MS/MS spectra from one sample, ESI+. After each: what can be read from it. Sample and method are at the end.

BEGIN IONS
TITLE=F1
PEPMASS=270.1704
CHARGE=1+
57.0704 65 C4H9+
67.0547 54 C5H7+
76.0396 999 C2H6NO2+ (C12H18O2 lost)
79.0545 148 C6H7+ (C8H17NO4 lost)
81.0701 89 C6H9+ (C8H15NO4 lost)
83.0494 95 C5H7O+ (C9H17NO3 lost)
91.0544 60 C7H7+ (C7H17NO4 lost)
93.0700 302 C7H9+ (C7H15NO4 lost)
95.0856 75 C7H11+ (C7H13NO4 lost)
97.0650 89 C6H9O+ (C8H15NO3 lost)
107.0857 255 C8H11+ (C6H13NO4 lost)
117.0701 39
118.0500 50 C4H8NO3+ (C10H16O lost)
121.1013 90 C9H13+ (C5H11NO4 lost)
131.0857 48 C10H11+ (C4H13NO4 lost)
133.1014 298 C10H13+ (C4H11NO4 lost)
134.1048 42
135.0805 50 C9H11O+ (C5H13NO3 lost)
135.1170 645 C10H15+ (C4H9NO4 lost)
136.1203 70
149.1327 410 C11H17+ (C3H7NO4 lost)
150.1363 39
151.1120 109 C10H15O+ (C4H9NO3 lost)
153.1276 322 C10H17O+ (C4H7NO3 lost)
159.1170 82 C12H15+ (C2H9NO4 lost)
177.1276 422 C12H17O+ (C2H7NO3 lost)
178.1309 57
182.0814 37
195.1381 66 C12H19O2+ (C2H5NO2 lost)
206.1543 94 C13H20NO+ (CH2O2 + H2O lost)
252.1597 232 C14H22NO3+ (H2O lost)
270.1704 166 precursor
END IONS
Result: C14H24NO4+; most likely C14H23NO4 as [M+H]+. No structure assigned. (p = 0.71). RT = 2.9 min.
Candidates for C14H23NO4 [M+H]+, with the chance of each: CCCCCC1C(=O)CCC1CC(=O)NCC(=O)O (in silico): 0.12; other: 0.88

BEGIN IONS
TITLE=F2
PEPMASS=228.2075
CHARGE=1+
72.0812 999 C4H10N+ (C8H16N2O lost)
73.0845 35
156.1386 416 C9H18NO+ (C3H8N2 lost)
157.1419 32
183.1495 471 C10H19N2O+ (C2H7N lost)
184.1531 46
END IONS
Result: The ion is C12H26N3O+. (p = 0.92). RT = 3.1 min

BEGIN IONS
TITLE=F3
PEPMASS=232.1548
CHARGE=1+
55.0549 59 C4H7+ (C7H15NO4 lost)
59.0496 53 C3H7O+ (C8H15NO3 lost)
67.0547 31
69.0703 35
73.0287 67 C3H5O2+ (C8H17NO2 lost)
79.0545 37
95.0857 184 C7H11+ (C4H11NO4 lost)
97.0649 999 C6H9O+ (C5H13NO3 lost)
98.0683 60
99.0442 283 C5H7O2+ (C6H15NO2 lost)
101.0599 127 C5H9O2+ (C6H13NO2 lost)
109.1014 96 C8H13+ (C3H9NO4 lost)
111.0443 41 C6H7O2+ (C5H15NO2 lost)
111.0804 53 C7H11O+ (C4H11NO3 lost)
115.0753 58 C6H11O2+ (C5H11NO2 lost)
123.0807 181 C8H11O+ (C3H11NO3 lost)
137.0964 106 C9H13O+ (C2H9NO3 lost)
155.0704 49 C8H11O3+ (C3H11NO lost)
157.0861 39
164.9206 46
164.9305 78
173.0808 68 C8H13O4+ (C3H9N lost)
178.9261 31
181.1224 57
183.8350 32
208.9557 59
217.1073 110
END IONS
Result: C11H22NO4+; most likely C11H18O4 as [M+NH4]+. No structure assigned. (p = 0.91). RT = 3.0 min

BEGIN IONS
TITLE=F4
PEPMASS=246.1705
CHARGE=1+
53.9016 46
56.9040 56
64.9778 57
81.0701 197 C6H9+ (C6H15NO4 lost)
85.0649 129 C5H9O+ (C7H15NO3 lost)
86.0707 51
95.0857 119 C7H11+ (C5H13NO4 lost)
107.0855 82 C8H11+ (C4H13NO4 lost)
109.0650 964 C7H9O+ (C5H15NO3 lost)
109.1013 82 C8H13+ (C4H11NO4 lost)
110.0683 117
111.0440 103 C6H7O2+ (C6H17NO2 lost)
120.0810 75
123.0805 216 C8H11O+ (C4H13NO3 lost)
123.1167 113 C9H15+ (C3H9NO4 lost)
124.0872 679
130.0654 336
135.0806 240 C9H11O+ (C3H13NO3 lost)
147.1172 102 C11H15+ (CH9NO4 lost)
151.1120 63 C10H15O+ (C2H9NO3 lost)
151.9818 62
165.1274 73 C11H17O+ (CH7NO3 lost)
169.0862 999 C9H13O3+ (C3H11NO lost)
170.0603 80
171.0636 106
171.1018 60 C9H15O3+ (C3H9NO lost)
175.1118 98 C12H15O+ (H9NO3 lost)
183.1382 129 C11H19O2+ (CH5NO2 lost)
193.1226 328 C12H17O2+ (2 H2O + NH3 lost)
211.1330 235 C12H19O3+ (H2O + NH3 lost)
229.1086 77
229.1441 93 C12H21O4+ (NH3 lost)
END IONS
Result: The ion is C12H24NO4+. (p = 1.00). RT = 2.9 min

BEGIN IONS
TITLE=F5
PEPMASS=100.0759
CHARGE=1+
55.0548 603 C4H7+ (CH3NO lost)
56.0501 51 C3H6N+ (C2H4O lost)
56.0582 25
56.9654 19
57.0704 532 C4H9+ (HNCO lost)
58.0738 26
59.0609 63
60.0449 21
72.0812 43 C4H10N+ (CO lost)
82.0654 31 C5H8N+ (H2O lost)
83.0494 474 C5H7O+ (NH3 lost)
84.0527 25
100.0759 999 precursor
END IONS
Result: The ion is C5H10NO+. (p = 1.00). RT = 3.0 min

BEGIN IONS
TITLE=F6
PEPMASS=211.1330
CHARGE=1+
79.0547 31
80.9481 30
81.0702 56 C6H9+ (C6H10O3 lost)
88.0759 33
93.0699 33
95.0857 41 C7H11+ (C5H8O3 lost)
105.0336 566 C7H5O+ (C5H14O2 lost)
106.0370 46
107.0856 81 C8H11+ (C4H8O3 lost)
109.1014 69 C8H13+ (C4H6O3 lost)
121.1014 92 C9H13+ (C3H6O3 lost)
123.1170 35
125.0964 84 C8H13O+ (C4H6O2 lost)
133.1011 53 C10H13+ (C2H6O3 lost)
135.1170 34
137.0965 36
139.1120 37
149.0600 999 C9H9O2+ (C3H10O lost)
150.0635 105
151.0394 32
151.1120 120 C10H15O+ (C2H4O2 lost)
193.1226 86 C12H17O2+ (H2O lost)
211.1316 35 precursor
END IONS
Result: The ion is C12H19O3+. (p = 1.00). RT = 3.1 min

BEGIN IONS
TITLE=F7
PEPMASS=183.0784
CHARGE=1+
98.9843 999 H4O4P+ (C6H12 lost)
113.9639 237
127.0156 425 C2H8O4P+ (C4H8 lost)
131.9744 46
141.9588 50
155.0470 139 C4H12O4P+ (C2H4 lost)
END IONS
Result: Best structure, with high confidence: Triethyl phosphate, CCOP(=O)(OCC)OCC (C6H15O4P, [M+H]+). Class: Organic phosphoric acids and derivatives. (p = 0.97). RT = 2.9 min.
Candidates for C6H15O4P [M+H]+, with the chance of each: Triethyl phosphate, CCOP(=O)(OCC)OCC: 0.97; other: 0.03

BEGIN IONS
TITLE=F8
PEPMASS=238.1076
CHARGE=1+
57.0704 32
58.0656 70 C3H8N+ (C9H8O4 lost)
59.0497 227 C3H7O+ (C9H9NO3 lost)
74.0663 31
76.9525 37
83.0859 34
87.0442 37
89.0599 55 C4H9O2+ (C8H7NO2 lost)
90.9767 36
101.0598 53 C5H9O2+ (C7H7NO2 lost)
105.0337 541 C7H5O+ (C5H11NO3 lost)
106.0370 44
107.9669 39
113.0602 37
121.1013 41 C9H13+ (C3H3NO4 lost)
123.0805 116 C8H11O+ (C4H5NO3 lost)
125.9970 31
133.0860 44 C6H13O3+ (C6H3NO lost)
135.0439 36
146.0602 999 C9H8NO+ (C3H8O3 lost)
147.0634 60
147.0682 131 C9H9NO+•
149.0599 343 C9H9O2+ (C3H7NO2 lost)
160.0761 125 C10H10NO+ (C2H6O3 lost)
163.0756 501 C10H11O2+ (C2H5NO2 lost)
174.0553 79 C10H8NO2+ (C2H8O2 lost)
177.0896 34
179.1066 69 C11H15O2+ (CHNO2 lost)
194.1175 65 C11H16NO2+ (CO2 lost)
198.0921 38
206.0813 72 C11H12NO3+ (CH4O lost)
211.1239 38
220.0974 87 C12H14NO3+ (H2O lost)
221.1538 54
238.1079 106 precursor
END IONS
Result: C12H16NO4+; most likely C12H15NO4 as [M+H]+. No structure assigned. (p = 0.96). RT = 3.1 min

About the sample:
Source: Mus musculus
Instrument: Q Exactive
Method: C18 positive mode DDA Q Exactive
Material: feces
Dataset: Maternal Infant Mouse Antibiotics
Accession: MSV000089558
